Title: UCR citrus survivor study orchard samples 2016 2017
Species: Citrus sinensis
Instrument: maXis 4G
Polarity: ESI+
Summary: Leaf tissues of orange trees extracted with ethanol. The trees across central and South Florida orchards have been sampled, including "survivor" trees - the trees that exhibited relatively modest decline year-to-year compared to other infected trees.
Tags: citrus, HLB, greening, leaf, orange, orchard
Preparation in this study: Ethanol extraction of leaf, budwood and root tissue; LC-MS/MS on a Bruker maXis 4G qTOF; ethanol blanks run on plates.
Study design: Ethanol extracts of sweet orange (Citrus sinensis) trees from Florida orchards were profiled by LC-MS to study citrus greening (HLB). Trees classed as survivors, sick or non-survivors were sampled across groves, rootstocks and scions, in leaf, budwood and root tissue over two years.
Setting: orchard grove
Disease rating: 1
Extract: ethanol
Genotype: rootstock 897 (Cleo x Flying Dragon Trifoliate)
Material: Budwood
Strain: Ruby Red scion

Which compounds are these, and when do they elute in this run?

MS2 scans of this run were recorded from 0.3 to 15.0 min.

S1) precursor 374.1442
195.0650(100) C10H11O4+
177.0550(64) C10H9O3+
145.0278(14) C9H5O2+
180.0878(10)
212.0933(8)
178.0611(6)
196.0689(6)
177.0326(4)
207.0647(4)
322.2111(4)
163.0639(4)
174.0309(4)
355.1673(3)
145.0550(3)
286.1647(3)
S2) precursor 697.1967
303.0859(100) C16H15O6+
301.0693(86) C16H13O6+
695.1794(44)
153.0172(36) C7H5O4+
304.0884(28)
551.1429(24)
177.0539(19) C10H9O3+
302.0704(17)
286.0462(14) C15H10O6+•
697.1998(9) C31H37O18+ precursor
249.0608(9) C9H13O8+
258.0504(8)
305.0979(8)
355.1094(8) C27H15O+
552.1483(7)
695.0935(6)
237.0705(6)
171.0641(6) C8H11O4+
S3) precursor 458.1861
163.0390(100) C9H7O3+
291.1077(99) C12H19O8+
127.0382(76) C6H7O3+
249.0597(75) C9H13O8+
105.0174(69) C3H5O4+
327.0668(60)
381.1030(56) C14H21O12+ (loss of C3H11NO)
145.0479(55)
273.0553(50)
231.0515(50) C12H9NO4+•
177.0561(43) C13H7N+•
345.0860(42)
241.0707(40) C11H13O6+
458.1855(38) C17H32NO13+ precursor
189.0430(36)
363.0933(35)
233.0654(32) C9H13O7+
183.0635(30)
S4) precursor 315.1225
149.0597(100) C9H9O2+
106.0384(16)
150.0602(13)
181.0207(11)
109.1018(10) C8H13+
139.0520(10)
293.1281(9)
257.0839(9)
216.0923(9)
93.0698(9) C7H9+
153.0705(9) C12H9+
233.0488(9)
234.0895(9)
201.0909(8) C13H13O2+
231.0756(8)
172.1192(8)
234.0752(8)
185.0541(8)
S5) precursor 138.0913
121.0641(100) C8H9O+ (loss of NH3)
138.0931(17)
122.0701(14)
109.0622(3)
111.9668(3)
S6) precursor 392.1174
127.0382(100) C6H7O3+
375.0909(15) C15H19O11+ (loss of NH3)
169.0481(13) C8H9O4+
128.0394(6)
376.0989(6)
151.0420(4)
235.0558(4)
333.0190(3)
193.0509(3)
S7) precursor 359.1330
197.0804(100) C10H13O4+
151.0397(29)
179.0694(12) C10H11O3+
198.0825(11)
181.0531(8)
125.0584(7) C7H9O2+
177.0505(6)
126.0647(5)
105.0345(5)
163.0762(5)
163.0355(4)
121.0650(4) C8H9O+
85.0285(4) C4H5O2+
152.0467(4)
345.1324(4)
256.1351(4)
295.0511(4)
180.9724(4)
S8) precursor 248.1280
248.1279(100) C14H18NO3+ precursor
177.0539(76) C10H9O3+ (loss of C4H9N)
145.0293(24)
178.0576(16)
149.0603(7) C9H9O2+ (loss of C5H9NO)
119.9061(3)
117.0353(3)
169.0042(2)
S9) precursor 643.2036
355.1167(100) C20H19O6+
337.1060(49) C20H17O5+
517.1722(21)
325.1073(19) C19H17O5+
305.0801(19) C19H13O4+
356.1198(18)
201.0559(14)
338.1088(12)
518.1755(11) C26H30O11+•
137.0583(10)
277.0854(9) C18H13O3+
290.0580(6)
326.1076(6)
306.0873(5)
357.1205(5)
309.1120(5) C19H17O4+
487.1663(4)
293.0781(4)
S10) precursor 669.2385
249.1116(100) C14H17O4+
267.1224(35) C14H19O5+
251.1246(24)
250.1154(9)
233.1156(6) C14H17O3+
268.1256(6)
159.0801(5) C11H11O+
497.1663(5)
265.0544(5) C9H13O9+
201.0910(4) C13H13O2+
219.1006(4) C13H15O3+
187.0719(4)
161.0461(4)
S11) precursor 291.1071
127.0392(100) C6H7O3+
231.0515(43)
81.0330(17) C5H5O+
85.0276(14) C4H5O2+
109.0281(12) C6H5O2+
99.0452(11)
97.0282(6) C5H5O2+
213.0383(5) C9H9O6+ (loss of C3H10O2)
105.0182(4) C3H5O4+
128.0382(4)
S12) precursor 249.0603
127.0392(100) C6H7O3+
85.0273(84) C4H5O2+
105.0183(47) C3H5O4+
231.0486(43) C9H11O7+ (loss of H2O)
109.0279(33) C6H5O2+
87.0073(26) C3H3O3+
145.0510(22)
159.0296(21)
81.0334(18) C5H5O+
97.0308(18)
99.0439(12) C5H7O2+
189.0405(11)
231.1285(8)
100.0452(8)
147.0346(7)
115.0397(7)
215.0477(7)
89.0096(7)
S13) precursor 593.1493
207.0650(100) C11H11O4+
177.0544(58) C10H9O3+
208.0690(10)
175.0377(10) C10H7O3+
178.0552(6)
145.0291(5)
119.0492(4) C8H7O+
147.0418(4)
S14) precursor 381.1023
189.0397(100) C7H9O6+
127.0385(97) C6H7O3+
241.0723(75)
273.0605(70) C11H13O8+
85.0286(68) C4H5O2+
213.0406(61)
103.0391(55) C4H7O3+
145.0495(53) C6H9O4+
231.0485(52) C9H11O7+
109.0272(47) C6H5O2+
345.0779(40)
115.0387(35) C5H7O3+
327.0705(35) C14H15O9+ (loss of 3 H2O)
105.0177(33) C3H5O4+
223.0568(33)
169.0487(31) C8H9O4+
249.0602(31) C9H13O8+
199.0566(30)
S15) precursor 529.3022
265.1550(100) C14H21N2O3+
177.0547(55) C10H9O3+
266.1570(11)
145.0285(7) C9H5O2+
178.0589(6)
248.1246(3)

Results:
S1 (374.1442): C16H24NO9+; most likely C16H20O9 as [M+NH4]+. No structure assigned. Likely class: Organooxygen compounds. Elutes at 102 s.
Ranked candidates for C16H20O9 [M+NH4]+: COc1cc(C=CC(=O)O)ccc1OC1OC(CO)C(O)C(O)C1O 0.45 | Feruloyl Hexoside, COc1cc(C=CC(=O)OC2OC(CO)C(O)C(O)C2O)ccc1O 0.12 | COc1ccc(C=CC(=O)O)cc1OC1OC(CO)C(O)C(O)C1O 0.04 | something else 0.39
S2 (697.1967): C31H37O18+; most likely C31H36O18 as [M+H]+. No structure assigned. Likely class: Flavonoids. Elutes at 196 s.
Ranked candidates for C31H36O18 [M+H]+: COc1ccc(C2CC(=O)c3c(O)cc(OC4OC(COC(=O)CC(=O)O)C(O)C(O)C4OC4OC(C)C(O)C(O)C4O)cc3O2)cc1O (in silico) 0.15 | COc1cc(C2CC(=O)c3c(O)cc(OC4OC(COC(=O)CC(=O)O)C(O)C(O)C4OC4OC(C)C(O)C(O)C4O)cc3O2)ccc1O (in silico) 0.04 | something else 0.81
S3 (458.1861): Ion formula C17H32NO13+; adduct and structure open. Elutes at 94 s.
S4 (315.1225): Ion formula C18H19O5+; adduct and structure open. Elutes at 277 s.
S5 (138.0913): Ion formula C8H12NO+; adduct and structure open. Elutes at 28 s.
S6 (392.1174): C15H22NO11+; most likely C15H18O11 as [M+NH4]+. No structure assigned. Elutes at 68 s.
Ranked candidates for C15H18O11 [M+NH4]+: O=C(O)CC(=O)OCC1OC(Oc2cc(O)cc(O)c2)C(O)C(O)C1O (in silico) 0.18 | something else 0.82
S7 (359.1330): C16H23O9+; most likely C16H22O9 as [M+H]+. No structure assigned. Elutes at 94 s.
Ranked candidates for C16H22O9 [M+H]+: sweroside, C=CC1C(OC2OC(CO)C(O)C(O)C2O)OC=C2C(=O)OCCC21 0.07 | Tarennoside, O=CC1=COC(OC2OC(CO)C(O)C(O)C2O)C2C(CO)=CCC12 0.05 | something else 0.88
S8 (248.1280): Ion formula C14H18NO3+; adduct and structure open. Another ion of the same compound would help confirm this. Elutes at 90 s.
S9 (643.2036): Ion formula C32H35O14+; adduct and structure open. Likely class: 2-arylbenzofuran flavonoids. Elutes at 201 s.
S10 (669.2385): C31H41O16+; most likely C31H40O16 as [M+H]+. No structure assigned. Likely class: Lignan glycosides. Elutes at 147 s.
Ranked candidates for C31H40O16 [M+H]+: COc1cc(C2c3c(cc(OC)c(O)c3OC)CC(CO)C2COC2OC(COC(=O)CC(=O)O)C(O)C(O)C2O)cc(OC)c1O (in silico) 0.16 | COc1cc(C2c3c(cc(OC)c(O)c3OC)CC(COC3OC(COC(=O)CC(=O)O)C(O)C(O)C3O)C2CO)cc(OC)c1O (in silico) 0.04 | something else 0.80
S11 (291.1071): Ion formula C12H19O8+; adduct and structure open. Likely class: Organooxygen compounds. Elutes at 83 s.
Ranked candidates for C12H20O9 [M+H-H2O]+: CC(C)OC1OC(COC(=O)CC(=O)O)C(O)C(O)C1O (in silico) 0.18 | something else 0.82
S12 (249.0603): Ion formula C9H13O8+; adduct and structure open. May be an in-source fragment. Elutes at 109 s.
S13 (593.1493): Ion formula C27H29O15+; adduct and structure open. Elutes at 141 s.
S14 (381.1023): Ion formula C14H21O12+; adduct and structure open. Elutes at 125 s.
S15 (529.3022): Ion formula C28H41N4O6+; adduct and structure open. Likely class: Cinnamic acids and derivatives. Elutes at 91 s.
